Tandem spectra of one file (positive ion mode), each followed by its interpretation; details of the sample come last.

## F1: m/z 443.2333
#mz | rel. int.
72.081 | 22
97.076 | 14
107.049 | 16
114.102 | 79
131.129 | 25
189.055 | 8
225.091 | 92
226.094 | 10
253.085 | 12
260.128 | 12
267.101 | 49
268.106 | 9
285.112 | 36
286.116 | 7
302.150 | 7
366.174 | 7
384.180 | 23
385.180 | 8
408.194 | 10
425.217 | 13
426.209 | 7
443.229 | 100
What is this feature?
Main product ions: 285.112 C17H17O4+, 267.101 C17H15O3+, 225.091 C15H13O2+, 114.102 C5H12N3+. Ion C23H31N4O5+, likely [M+H]+ of C23H30N4O5; structure open. It comes off at 202 s.

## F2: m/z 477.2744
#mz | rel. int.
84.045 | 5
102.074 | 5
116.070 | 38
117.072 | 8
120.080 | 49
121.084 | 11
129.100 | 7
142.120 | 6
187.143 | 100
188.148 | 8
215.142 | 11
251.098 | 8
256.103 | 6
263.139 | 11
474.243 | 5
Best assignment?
Main product ions: 187.143 C9H19N2O2+, 120.080 C8H10N+, 116.070 C5H10NO2+. Ion C24H37N4O6+, likely [M+H]+ of C24H36N4O6; structure open. Likely class: Polypeptides. It comes off at 204 s.
Ranked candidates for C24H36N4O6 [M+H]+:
  CCC(C)C(NC(=O)C(N)C(C)O)C(=O)NC(Cc1ccccc1)C(=O)N1CCCC1C(=O)O (in silico) 0.13
  CC(C)CC(NC(=O)C(N)C(C)O)C(=O)NC(Cc1ccccc1)C(=O)N1CCCC1C(=O)O (in silico) 0.08
  none of these 0.79

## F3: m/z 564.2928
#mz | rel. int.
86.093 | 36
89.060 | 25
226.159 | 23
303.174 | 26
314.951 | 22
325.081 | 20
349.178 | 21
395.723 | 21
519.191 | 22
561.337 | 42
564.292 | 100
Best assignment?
Unassigned. It comes off at 225 s.

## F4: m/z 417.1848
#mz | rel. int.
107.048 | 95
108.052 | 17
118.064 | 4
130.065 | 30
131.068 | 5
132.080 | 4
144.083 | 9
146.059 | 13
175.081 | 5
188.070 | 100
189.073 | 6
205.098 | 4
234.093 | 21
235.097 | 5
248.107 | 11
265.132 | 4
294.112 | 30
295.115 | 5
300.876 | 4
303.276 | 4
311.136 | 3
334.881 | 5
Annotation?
Fragment formulas: 294.112 C18H16NO3+, 188.070 C11H10NO2+, 130.065 C9H8N+, 107.048 C7H7O+. Ion C25H25N2O4+, likely [M+H]+ of C25H24N2O4; structure open. It comes off at 229 s.

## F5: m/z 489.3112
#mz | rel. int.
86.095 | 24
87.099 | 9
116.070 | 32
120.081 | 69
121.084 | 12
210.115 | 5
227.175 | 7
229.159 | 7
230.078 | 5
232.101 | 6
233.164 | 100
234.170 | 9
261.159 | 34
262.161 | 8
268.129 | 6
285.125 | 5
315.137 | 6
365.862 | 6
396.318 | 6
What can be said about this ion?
Fragments: 261.159 C15H21N2O2+, 233.164 C14H21N2O+, 120.081 C8H10N+. Ion C26H41N4O5+, likely [M+H]+ of C26H40N4O5; structure open. Likely class: Polypeptides. It comes off at 249 s.

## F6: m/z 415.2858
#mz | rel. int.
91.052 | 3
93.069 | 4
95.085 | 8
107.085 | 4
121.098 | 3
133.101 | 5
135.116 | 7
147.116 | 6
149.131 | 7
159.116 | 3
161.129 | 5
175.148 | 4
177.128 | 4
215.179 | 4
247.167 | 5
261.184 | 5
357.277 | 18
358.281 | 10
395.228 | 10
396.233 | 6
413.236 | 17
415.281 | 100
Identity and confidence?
Main product ions: 357.277 C24H37O2+, 95.085 C7H11+. Composition C24H40NaO4+; not identified further. Likely class: Steroids and steroid derivatives. Possibly formed in the source. It comes off at 358 s.

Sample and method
Organism: Homo sapiens
MS platform: maXis
Study design: Untargeted metabolomics of human fecal samples from people with inflammatory bowel disease (Crohn's disease, ulcerative colitis) and healthy people, to relate metabolite profiles to disease group and severity. Runs include extraction blanks, no-injection blanks and standard mixes.
Preparation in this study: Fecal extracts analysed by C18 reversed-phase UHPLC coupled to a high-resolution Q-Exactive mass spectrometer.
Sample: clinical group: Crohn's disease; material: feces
Data set: IBD Severity Part 2 Human Samples
